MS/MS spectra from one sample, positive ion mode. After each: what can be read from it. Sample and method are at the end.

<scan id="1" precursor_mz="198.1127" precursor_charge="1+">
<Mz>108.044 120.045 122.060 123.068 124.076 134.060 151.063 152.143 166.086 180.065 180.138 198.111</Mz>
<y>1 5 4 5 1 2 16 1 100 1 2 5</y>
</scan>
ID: Ion C10H16NO3+, likely [M+H]+ of C10H15NO3; structure open. Retention 130 s.

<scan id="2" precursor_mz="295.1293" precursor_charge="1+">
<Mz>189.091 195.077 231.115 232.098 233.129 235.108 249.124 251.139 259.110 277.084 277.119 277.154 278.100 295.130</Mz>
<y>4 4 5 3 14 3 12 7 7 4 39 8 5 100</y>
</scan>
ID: Fragments: 277.119 C14H17N2O4+, 249.124 C13H17N2O3+, 233.129 C13H17N2O2+. The ion is C14H19N2O5+. Retention 139 s.

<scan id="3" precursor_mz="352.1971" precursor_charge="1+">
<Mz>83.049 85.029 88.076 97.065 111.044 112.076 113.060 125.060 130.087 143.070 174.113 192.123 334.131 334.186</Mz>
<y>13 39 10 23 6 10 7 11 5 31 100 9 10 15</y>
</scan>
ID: Tentative composition C15H30NO8+. Retention 144 s.

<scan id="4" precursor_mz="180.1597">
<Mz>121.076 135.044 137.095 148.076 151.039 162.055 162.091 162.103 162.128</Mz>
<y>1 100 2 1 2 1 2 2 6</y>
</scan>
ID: No annotation. Retention 121 s.

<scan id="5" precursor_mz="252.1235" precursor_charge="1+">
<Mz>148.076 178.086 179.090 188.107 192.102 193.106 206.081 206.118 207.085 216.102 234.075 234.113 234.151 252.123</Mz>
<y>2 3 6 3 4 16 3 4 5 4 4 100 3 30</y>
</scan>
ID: Fragment formulas: 234.113 C13H16NO3+, 216.102 C13H14NO2+, 206.118 C12H16NO2+, 192.102 C11H14NO2+. Ion C13H18NO4+, likely [M+H]+ of C13H17NO4; structure open. Retention 144 s.

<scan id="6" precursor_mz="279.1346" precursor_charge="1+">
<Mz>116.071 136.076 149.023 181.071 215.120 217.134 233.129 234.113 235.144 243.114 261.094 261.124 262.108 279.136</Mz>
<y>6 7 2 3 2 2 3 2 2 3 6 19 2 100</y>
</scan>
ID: The ion is C14H19N2O4+. Retention 133 s.

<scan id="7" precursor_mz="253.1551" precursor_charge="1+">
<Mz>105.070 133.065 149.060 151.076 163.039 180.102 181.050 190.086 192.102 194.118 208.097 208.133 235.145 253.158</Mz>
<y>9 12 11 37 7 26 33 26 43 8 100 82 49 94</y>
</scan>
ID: Unassigned. Retention 83 s.

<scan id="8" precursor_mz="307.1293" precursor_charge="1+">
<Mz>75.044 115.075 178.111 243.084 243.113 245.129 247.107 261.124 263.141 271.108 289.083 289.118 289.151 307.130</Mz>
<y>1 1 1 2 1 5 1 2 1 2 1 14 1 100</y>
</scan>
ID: Assigned ions: 289.118 C15H17N2O4+, 271.108 C15H15N2O3+, 261.124 C14H17N2O3+, 245.129 C14H17N2O2+. The ion is C15H19N2O5+. Retention 103 s.

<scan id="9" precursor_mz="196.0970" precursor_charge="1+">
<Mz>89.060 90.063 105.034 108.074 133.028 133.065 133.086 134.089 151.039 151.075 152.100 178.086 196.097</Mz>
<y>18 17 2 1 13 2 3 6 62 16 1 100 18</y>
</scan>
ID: The ion is C10H14NO3+. Retention 105 s.

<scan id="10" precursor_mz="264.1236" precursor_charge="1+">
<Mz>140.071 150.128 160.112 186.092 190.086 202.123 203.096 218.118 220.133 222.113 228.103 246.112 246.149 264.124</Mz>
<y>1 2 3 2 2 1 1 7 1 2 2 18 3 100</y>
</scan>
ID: The ion is C14H18NO4+. Retention 129 s.

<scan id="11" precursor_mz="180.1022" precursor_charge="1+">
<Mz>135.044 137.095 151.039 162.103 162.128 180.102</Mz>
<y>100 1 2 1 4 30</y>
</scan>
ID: The ion is C10H14NO2+. Retention 119 s.

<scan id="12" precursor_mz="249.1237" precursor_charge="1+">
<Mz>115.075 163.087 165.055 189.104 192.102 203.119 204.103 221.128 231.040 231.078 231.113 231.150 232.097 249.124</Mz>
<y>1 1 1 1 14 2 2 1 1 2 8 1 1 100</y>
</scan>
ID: Fragment formulas: 231.113 C13H15N2O2+, 221.128 C12H17N2O2+, 204.103 C12H14NO2+, 203.119 C12H15N2O+, 192.102 C11H14NO2+, 165.055 C9H9O3+. The ion is C13H17N2O3+. Retention 134 s.

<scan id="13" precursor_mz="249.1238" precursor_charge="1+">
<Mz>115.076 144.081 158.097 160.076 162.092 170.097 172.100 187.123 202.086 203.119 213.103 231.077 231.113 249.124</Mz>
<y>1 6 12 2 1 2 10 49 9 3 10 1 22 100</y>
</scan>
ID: Main product ions: 231.113 C13H15N2O2+, 213.103 C13H13N2O+, 187.123 C12H15N2+, 158.097 C11H12N+. Ion C13H17N2O3+, likely [M+H]+ of C13H16N2O3; structure open. Retention 111 s.

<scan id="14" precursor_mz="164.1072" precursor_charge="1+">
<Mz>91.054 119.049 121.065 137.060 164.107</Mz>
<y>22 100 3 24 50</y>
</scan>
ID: Fragments: 119.049 C8H7O+, 91.054 C7H7+. The ion is C10H14NO+. Retention 89 s.
Structure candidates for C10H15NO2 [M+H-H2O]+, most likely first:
- 20% N,N-Dimethyldopamine, CN(C)CCc1ccc(O)c(O)c1
- 80% none of these

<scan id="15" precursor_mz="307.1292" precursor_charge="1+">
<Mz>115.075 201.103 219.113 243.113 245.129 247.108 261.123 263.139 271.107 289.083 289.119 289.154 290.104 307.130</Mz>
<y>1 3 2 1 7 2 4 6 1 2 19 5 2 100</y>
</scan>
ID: The ion is C15H19N2O5+. Retention 139 s.

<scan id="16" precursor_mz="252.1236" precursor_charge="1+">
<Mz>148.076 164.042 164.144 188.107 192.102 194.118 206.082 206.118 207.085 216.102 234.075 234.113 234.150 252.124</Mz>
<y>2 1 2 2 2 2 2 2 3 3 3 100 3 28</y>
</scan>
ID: Ion C13H18NO4+, likely [M+H]+ of C13H17NO4; structure open. Retention 109 s.

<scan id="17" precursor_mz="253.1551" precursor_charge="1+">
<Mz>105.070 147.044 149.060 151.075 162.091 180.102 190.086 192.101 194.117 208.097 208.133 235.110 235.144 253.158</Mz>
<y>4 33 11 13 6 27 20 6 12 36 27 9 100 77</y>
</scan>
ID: Unknown. Retention 102 s.

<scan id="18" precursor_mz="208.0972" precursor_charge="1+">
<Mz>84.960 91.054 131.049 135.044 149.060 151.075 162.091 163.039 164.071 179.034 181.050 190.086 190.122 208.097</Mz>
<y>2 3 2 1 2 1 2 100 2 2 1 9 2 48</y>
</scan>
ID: Assigned ions: 190.086 C11H12NO2+, 163.039 C9H7O3+. The ion is C11H14NO3+. Retention 122 s.

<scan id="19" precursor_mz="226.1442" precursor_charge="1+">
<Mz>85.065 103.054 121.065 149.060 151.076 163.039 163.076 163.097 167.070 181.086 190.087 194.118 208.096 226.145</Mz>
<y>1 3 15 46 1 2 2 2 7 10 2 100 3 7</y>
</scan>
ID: Ion C12H20NO3+, likely [M+H]+ of C12H19NO3; structure open. Retention 118 s.

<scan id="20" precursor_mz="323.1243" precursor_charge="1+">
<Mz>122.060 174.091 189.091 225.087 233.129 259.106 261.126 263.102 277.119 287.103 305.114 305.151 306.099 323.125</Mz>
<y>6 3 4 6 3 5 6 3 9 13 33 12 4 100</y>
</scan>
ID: The ion is C15H19N2O6+. Retention 119 s.

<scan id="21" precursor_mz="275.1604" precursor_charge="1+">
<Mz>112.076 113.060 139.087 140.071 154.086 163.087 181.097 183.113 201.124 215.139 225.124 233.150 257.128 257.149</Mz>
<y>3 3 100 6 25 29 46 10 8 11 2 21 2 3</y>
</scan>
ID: The ion is C12H23N2O5+. Retention 113 s.

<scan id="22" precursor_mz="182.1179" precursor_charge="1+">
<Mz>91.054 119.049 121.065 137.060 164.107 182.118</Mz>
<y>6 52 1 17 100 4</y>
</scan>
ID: Fragments: 164.107 C10H14NO+, 137.060 C8H9O2+, 119.049 C8H7O+, 91.054 C7H7+. Ion C10H16NO2+, likely [M+H]+ of C10H15NO2; structure open. Retention 100 s.
Structure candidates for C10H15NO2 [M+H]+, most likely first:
- 29% Etilefrine, CCNCC(O)c1cccc(O)c1
- 71% none of these

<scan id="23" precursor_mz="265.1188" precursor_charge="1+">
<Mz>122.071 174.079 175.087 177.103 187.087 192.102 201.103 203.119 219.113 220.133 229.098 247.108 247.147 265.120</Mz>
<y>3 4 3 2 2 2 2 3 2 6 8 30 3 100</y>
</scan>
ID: The ion is C13H17N2O4+. Retention 105 s.

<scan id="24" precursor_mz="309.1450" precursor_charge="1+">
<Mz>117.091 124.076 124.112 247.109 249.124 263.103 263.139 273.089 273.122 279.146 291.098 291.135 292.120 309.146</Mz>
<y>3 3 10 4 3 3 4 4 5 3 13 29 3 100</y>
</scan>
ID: The ion is C15H21N2O5+. Retention 132 s.

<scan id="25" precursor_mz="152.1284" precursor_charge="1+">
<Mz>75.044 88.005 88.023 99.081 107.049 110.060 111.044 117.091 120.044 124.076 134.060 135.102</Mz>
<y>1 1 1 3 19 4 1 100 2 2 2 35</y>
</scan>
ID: Fragment formulas: 135.102 C6H15O3+, 117.091 C6H13O2+. Ion C6H18NO3+, likely [M+NH4]+ of C6H14O3; structure open. Retention 119 s.
Structure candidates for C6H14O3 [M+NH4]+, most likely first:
- 25% Trimethylolpropane, CCC(CO)(CO)CO
- 13% 1,1'-oxydi-2-propanol, CC(O)COCC(C)O
- 3% 3-(3-hydroxypropoxy)propan-1-ol, OCCCOCCCO
- 59% none of these

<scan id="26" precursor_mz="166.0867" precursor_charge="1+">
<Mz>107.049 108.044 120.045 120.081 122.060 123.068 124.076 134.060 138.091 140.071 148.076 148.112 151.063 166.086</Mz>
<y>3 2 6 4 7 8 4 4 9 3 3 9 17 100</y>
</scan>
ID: The ion is C9H12NO2+. Retention 126 s.

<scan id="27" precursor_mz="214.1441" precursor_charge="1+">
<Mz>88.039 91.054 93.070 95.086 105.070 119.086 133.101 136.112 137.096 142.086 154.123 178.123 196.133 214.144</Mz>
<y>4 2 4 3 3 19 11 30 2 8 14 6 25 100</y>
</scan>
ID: The ion is C11H20NO3+. Retention 141 s.

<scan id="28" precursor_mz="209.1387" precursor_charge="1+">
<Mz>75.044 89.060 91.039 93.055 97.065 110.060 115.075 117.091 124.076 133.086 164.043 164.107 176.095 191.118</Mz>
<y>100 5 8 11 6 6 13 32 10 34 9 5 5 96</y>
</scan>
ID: Ion C9H21O5+, likely [M+H]+ of C9H20O5; structure open. Retention 144 s.

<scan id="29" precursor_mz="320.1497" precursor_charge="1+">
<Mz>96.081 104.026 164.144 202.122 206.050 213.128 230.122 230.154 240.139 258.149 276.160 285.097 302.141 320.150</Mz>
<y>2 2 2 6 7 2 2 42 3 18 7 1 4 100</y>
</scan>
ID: Ion C17H22NO5+, likely [M+H]+ of C17H21NO5; structure open. Retention 145 s.

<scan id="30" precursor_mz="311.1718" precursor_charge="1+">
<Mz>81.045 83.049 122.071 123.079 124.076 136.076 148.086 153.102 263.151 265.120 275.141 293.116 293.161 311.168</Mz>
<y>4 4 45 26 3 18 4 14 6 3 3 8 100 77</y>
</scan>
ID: No annotation. Retention 115 s.

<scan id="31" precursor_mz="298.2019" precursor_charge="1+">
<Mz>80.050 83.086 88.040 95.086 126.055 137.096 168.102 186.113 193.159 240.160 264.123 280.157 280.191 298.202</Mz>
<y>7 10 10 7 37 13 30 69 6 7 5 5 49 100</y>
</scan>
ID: The ion is C16H28NO4+. Retention 127 s.

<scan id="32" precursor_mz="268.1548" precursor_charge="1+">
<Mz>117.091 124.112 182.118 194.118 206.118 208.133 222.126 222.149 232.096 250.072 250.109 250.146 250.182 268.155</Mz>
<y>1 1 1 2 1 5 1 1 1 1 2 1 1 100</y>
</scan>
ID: The ion is C14H22NO4+. Retention 89 s.

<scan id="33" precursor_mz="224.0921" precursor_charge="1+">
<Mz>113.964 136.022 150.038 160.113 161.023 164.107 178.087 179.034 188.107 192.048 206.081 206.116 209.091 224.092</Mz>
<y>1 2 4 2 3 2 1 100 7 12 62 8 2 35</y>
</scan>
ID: The ion is C11H14NO4+. Retention 97 s.

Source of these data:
Source given for the study: environmental samples
Acquired on: Q Exactive
Preparation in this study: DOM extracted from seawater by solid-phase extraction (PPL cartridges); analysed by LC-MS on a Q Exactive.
This injection: method: Q Exactive LC-MS; material: coral reef seawater dissolved organic matter; extract: solid-phase extraction (PPL); setting: coral reef
Data set: DOM - Curacao Coral Reef
Repository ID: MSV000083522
